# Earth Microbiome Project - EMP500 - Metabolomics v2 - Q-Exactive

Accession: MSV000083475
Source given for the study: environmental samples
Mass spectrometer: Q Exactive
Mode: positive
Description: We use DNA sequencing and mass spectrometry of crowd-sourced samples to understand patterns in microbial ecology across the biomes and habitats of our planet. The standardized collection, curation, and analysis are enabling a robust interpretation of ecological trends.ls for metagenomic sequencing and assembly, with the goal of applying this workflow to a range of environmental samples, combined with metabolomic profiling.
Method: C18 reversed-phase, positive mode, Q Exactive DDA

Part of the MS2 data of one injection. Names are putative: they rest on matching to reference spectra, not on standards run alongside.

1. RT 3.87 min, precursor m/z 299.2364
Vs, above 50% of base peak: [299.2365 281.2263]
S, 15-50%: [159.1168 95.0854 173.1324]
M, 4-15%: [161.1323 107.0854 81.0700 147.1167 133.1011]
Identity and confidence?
Composition C21H31O+; not identified further. Estimated probability 1.00.

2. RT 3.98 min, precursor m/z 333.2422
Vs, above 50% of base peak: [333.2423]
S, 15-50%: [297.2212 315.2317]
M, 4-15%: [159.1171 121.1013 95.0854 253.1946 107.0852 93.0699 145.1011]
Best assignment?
Composition C21H33O3+; not identified further. Estimated probability 1.00.
Structure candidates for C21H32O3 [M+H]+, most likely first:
- Alfaxalone, CC(=O)C1CCC2C3CCC4CC(O)CCC4(C)C3C(=O)CC12C 0.30
- CC(=O)C1=CCC2C3CCC4CC(O)C(O)CC4(C)C3CCC12C 0.13
- CC(O)C1CCC2C3C(=O)C=C4CC(O)CCC4(C)C3CCC12C 0.09
- CC(=O)C12OC1CC1C3CCC4CC(O)CCC4(C)C3CCC12C 0.08
- CC1OC2OC3CC24C1CCC4C1CCC2CC(O)CCC2(C)C31 0.07
- none of these 0.33

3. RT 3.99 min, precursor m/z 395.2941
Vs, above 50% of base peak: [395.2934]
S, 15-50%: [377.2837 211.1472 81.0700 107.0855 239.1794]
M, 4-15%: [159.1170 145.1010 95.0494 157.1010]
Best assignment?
Composition C27H39O2+; not identified further. Class: Steroids and steroid derivatives. Estimated probability 1.00.
Structure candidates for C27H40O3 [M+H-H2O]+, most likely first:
- Calcipotriol, C=C1C(=CC=C2CCCC3(C)C2CCC3C(C)C=CC(O)C2CC2)CC(O)CC1O 0.12
- none of these 0.88

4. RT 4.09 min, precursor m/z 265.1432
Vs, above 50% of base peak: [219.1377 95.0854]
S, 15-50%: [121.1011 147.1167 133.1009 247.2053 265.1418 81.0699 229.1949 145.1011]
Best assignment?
Ion C15H21O4+, likely [M+H]+ of C15H20O4; structure open. Estimated probability 0.76.

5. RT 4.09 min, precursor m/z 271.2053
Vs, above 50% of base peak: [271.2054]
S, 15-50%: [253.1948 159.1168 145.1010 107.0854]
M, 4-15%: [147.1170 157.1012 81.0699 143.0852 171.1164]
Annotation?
Composition C19H27O+; not identified further. Estimated probability 1.00.

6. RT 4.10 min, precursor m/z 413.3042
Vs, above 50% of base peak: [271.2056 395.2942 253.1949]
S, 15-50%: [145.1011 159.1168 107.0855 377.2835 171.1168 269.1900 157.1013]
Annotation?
Composition C27H41O3+; not identified further. Class: Steroids and steroid derivatives. Estimated probability 0.99.

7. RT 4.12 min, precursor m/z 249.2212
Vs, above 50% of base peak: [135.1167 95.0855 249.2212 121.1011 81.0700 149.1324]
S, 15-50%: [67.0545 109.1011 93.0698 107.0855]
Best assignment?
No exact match. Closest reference: FA 16:1 ([M+H-H2O]+ 237.2213), shifted by +12.0000 (+C). Ion formula C17H29O+.

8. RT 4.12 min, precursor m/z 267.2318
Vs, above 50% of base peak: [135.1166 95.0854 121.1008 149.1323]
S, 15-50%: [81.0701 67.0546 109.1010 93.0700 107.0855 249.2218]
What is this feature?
Composition C17H31O2+; not identified further. Estimated probability 1.00.

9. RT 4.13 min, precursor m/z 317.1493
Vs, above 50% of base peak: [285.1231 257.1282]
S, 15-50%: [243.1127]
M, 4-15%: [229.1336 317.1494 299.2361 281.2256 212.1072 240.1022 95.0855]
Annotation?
Ion C17H21N2O4+, likely [M+H]+ of C17H20N2O4; structure open. Estimated probability 0.83.

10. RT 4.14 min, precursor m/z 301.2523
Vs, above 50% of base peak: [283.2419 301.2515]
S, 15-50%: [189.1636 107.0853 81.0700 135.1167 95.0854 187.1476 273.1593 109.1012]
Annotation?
Composition C21H33O+; not identified further. Class: Steroids and steroid derivatives. Estimated probability 1.00.

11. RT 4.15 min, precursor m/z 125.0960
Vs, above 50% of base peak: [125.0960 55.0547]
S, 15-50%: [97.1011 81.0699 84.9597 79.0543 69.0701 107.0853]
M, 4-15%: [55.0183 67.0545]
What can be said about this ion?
Composition C8H13O+; not identified further. Estimated probability 1.00.

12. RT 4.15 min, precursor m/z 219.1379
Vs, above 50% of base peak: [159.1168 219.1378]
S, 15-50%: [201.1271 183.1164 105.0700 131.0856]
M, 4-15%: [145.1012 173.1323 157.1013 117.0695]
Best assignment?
Composition C14H19O2+; not identified further. Estimated probability 0.99.

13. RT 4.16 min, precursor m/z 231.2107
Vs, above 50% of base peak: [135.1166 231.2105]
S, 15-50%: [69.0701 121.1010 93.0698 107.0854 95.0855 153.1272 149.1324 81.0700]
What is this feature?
Composition C17H27+; not identified further. Estimated probability 1.00.
Structure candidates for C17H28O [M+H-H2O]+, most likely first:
- OC1(C2CCC3CCCCC3C2)C2CCCCC21 0.05
- 8-(cyclohepten-1-yl)spiro[4.5]decan-8-ol, OC1(C2=CCCCCC2)CCC2(CCCC2)CC1 0.05
- di(cycloocten-1-yl)methanol, OC(C1=CCCCCCC1)C1=CCCCCCC1 0.04
- none of these 0.86

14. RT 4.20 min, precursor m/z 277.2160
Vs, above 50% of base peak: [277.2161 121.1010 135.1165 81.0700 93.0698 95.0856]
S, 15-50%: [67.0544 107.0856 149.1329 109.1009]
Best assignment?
Composition C18H29O2+; not identified further. Estimated probability 1.00.

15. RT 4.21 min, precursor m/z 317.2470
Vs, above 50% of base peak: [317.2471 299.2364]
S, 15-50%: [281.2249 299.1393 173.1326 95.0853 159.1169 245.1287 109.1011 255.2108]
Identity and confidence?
Composition C21H33O2+; not identified further. Estimated probability 1.00.
Structure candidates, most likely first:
- 5beta-pregnan-3,20-dione, CC(=O)C1CCC2C3CCC4CC(=O)CCC4(C)C3CCC12C as [M+H]+ 0.30
- CC(=O)C1CCC2C3CC(O)C4CC(O)CCC4(C)C3CCC12C as [M+H-H2O]+ 0.17
- CC(O)C1C(O)CC2C3CC=C4CC(O)CCC4(C)C3CCC21C as [M+H-H2O]+ 0.08
- CC(O)C1(O)CCC2C3CC=C4CC(O)CCC4(C)C3CCC21C as [M+H-H2O]+ 0.06
- 3alpha,12alpha-Dihydroxy-5beta-pregnan-20-one, CC(=O)C1CCC2C3CCC4CC(O)CCC4(C)C3CC(O)C12C as [M+H-H2O]+ 0.04
- none of these 0.35

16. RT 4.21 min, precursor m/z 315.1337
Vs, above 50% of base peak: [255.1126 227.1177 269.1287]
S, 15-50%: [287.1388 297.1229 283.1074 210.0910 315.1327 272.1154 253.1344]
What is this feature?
Ion C17H19N2O4+, likely [M+H]+ of C17H18N2O4; structure open. Estimated probability 0.93.
Structure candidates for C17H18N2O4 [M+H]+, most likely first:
- C=CC1=C(C)C(=O)NC1=Cc1[nH]c(C=O)c(CCC(=O)O)c1C 0.18
- C=CC1=C(C)C(=Cc2[nH]c(C=O)c(CCC(=O)O)c2C)NC1=O 0.09
- none of these 0.73

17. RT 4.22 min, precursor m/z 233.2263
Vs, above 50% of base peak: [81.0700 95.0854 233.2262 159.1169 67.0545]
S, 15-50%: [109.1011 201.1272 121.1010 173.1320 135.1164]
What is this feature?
Composition C17H29+; not identified further. Estimated probability 1.00.
Structure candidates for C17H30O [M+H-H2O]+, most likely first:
- heptadeca-7,9,12-trien-6-ol, CCCCC=CCC=CC=CC(O)CCCCC 0.11
- C=CCCCCCC(O)C=CC=CCCCCC (in silico) 0.04
- none of these 0.85

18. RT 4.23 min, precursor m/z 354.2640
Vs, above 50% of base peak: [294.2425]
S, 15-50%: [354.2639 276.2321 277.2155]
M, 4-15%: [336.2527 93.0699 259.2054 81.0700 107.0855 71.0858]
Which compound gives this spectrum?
Composition C20H36NO4+; not identified further. Estimated probability 1.00.

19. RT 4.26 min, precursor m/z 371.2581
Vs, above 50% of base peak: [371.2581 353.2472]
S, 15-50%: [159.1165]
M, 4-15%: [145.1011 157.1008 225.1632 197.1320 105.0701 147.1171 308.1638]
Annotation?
Ion C24H35O3+, likely [M+H-2H2O]+ of C24H38O5; structure open. Class: Steroids and steroid derivatives. Estimated probability 0.82.

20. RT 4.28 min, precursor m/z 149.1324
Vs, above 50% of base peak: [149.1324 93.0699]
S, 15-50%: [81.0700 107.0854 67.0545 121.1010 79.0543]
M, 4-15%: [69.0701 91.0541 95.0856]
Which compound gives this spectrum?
Composition C11H17+; not identified further. Possibly formed in the source. Estimated probability 1.00.

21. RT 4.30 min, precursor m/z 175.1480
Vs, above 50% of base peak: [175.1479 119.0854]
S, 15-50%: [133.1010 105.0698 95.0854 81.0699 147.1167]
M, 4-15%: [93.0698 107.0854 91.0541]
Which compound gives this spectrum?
Composition C13H19+; not identified further. Estimated probability 1.00.

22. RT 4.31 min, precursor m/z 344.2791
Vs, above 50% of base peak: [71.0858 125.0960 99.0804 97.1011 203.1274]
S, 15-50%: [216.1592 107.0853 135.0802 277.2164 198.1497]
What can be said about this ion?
Composition C19H38NO4+; not identified further. Estimated probability 0.97.

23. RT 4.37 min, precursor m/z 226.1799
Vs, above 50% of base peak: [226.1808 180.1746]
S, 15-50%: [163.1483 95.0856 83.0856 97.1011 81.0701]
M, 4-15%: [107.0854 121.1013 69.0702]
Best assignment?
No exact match. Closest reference: FA 13:1;O2 ([M+H-H2O]+ 227.1642), shifted by -0.9840 (+HN -O). That gives C13H24NO2+. Reads as O replaced by NH (such as acid to amide). The scaffold is a hypothesis.

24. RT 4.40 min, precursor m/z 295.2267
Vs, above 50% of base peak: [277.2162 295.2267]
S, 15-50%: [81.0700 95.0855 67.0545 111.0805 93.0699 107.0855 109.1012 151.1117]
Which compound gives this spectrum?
Composition C18H31O3+; not identified further. Estimated probability 1.00.

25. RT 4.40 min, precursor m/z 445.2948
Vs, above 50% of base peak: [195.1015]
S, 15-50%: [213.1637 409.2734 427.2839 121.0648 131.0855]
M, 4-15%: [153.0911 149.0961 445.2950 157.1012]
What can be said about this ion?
Composition C27H41O5+; not identified further. Estimated probability 0.99.

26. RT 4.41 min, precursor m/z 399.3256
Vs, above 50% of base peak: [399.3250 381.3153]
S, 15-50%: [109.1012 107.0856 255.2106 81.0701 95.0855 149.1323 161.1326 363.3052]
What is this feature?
Composition C27H43O2+; not identified further. Estimated probability 1.00.

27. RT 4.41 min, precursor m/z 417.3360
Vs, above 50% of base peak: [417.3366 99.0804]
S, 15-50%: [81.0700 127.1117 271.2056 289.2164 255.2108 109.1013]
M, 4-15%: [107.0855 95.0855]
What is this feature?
Composition C27H45O3+; not identified further. Estimated probability 1.00.

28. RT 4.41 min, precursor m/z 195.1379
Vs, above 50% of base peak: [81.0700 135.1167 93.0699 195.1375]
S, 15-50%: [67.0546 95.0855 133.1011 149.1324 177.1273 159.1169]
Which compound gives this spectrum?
Composition C12H19O2+; not identified further. Estimated probability 1.00.

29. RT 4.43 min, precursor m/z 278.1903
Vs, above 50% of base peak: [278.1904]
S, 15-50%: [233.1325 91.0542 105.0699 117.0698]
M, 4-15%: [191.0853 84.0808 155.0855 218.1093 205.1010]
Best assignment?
Putatively Amitriptyline (C20H23N, [M+H]+): CN(C)CCC=C1c2ccccc2CCc2ccccc21

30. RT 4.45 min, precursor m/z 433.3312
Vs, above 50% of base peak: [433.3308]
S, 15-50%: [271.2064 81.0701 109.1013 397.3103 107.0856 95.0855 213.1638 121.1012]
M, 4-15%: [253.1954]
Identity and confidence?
Composition C27H45O4+; not identified further. Estimated probability 1.00.

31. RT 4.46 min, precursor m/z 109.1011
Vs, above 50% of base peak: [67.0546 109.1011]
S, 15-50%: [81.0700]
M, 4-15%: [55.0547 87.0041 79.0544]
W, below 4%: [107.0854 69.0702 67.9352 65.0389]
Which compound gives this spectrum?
Composition C8H13+; not identified further. Estimated probability 1.00.

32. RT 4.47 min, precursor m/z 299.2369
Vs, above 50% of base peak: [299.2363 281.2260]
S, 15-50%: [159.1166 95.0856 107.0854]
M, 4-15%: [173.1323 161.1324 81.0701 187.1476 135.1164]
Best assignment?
Composition C21H31O+; not identified further. Estimated probability 1.00.

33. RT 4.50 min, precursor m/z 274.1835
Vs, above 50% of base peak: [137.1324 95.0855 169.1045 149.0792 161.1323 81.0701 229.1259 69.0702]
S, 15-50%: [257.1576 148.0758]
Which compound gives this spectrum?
Composition C14H28NO2S+; not identified further. Estimated probability 0.93.

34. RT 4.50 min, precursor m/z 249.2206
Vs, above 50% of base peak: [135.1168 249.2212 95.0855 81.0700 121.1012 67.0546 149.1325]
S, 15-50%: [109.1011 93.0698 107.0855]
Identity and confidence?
Composition C17H29O+; not identified further. Estimated probability 1.00.

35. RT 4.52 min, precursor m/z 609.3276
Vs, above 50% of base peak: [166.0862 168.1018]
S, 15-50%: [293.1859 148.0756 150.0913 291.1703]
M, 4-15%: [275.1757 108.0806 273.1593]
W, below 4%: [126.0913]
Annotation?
Composition C33H45N4O7+; not identified further. Estimated probability 0.96.

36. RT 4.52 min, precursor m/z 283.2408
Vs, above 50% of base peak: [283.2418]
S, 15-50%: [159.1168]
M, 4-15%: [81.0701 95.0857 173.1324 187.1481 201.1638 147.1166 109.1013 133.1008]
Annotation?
Composition C21H31+; not identified further. Estimated probability 0.95.
Structure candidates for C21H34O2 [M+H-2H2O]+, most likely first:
- C=CC1CCC2C3C(O)CC4CC(O)CCC4(C)C3CCC12C 0.16
- C=CC1CCC2C3CCC4CC(O)CCC4(C)C3CC(O)C12C 0.09
- none of these 0.75

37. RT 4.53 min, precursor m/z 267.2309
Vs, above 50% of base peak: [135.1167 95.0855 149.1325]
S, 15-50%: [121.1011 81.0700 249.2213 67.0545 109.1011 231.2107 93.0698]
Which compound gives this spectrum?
Composition C17H31O2+; not identified further. Estimated probability 1.00.

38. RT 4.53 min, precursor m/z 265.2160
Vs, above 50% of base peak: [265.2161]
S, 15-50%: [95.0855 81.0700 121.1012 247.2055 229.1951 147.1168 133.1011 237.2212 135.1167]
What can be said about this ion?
Composition C17H29O2+; not identified further. Estimated probability 0.99.
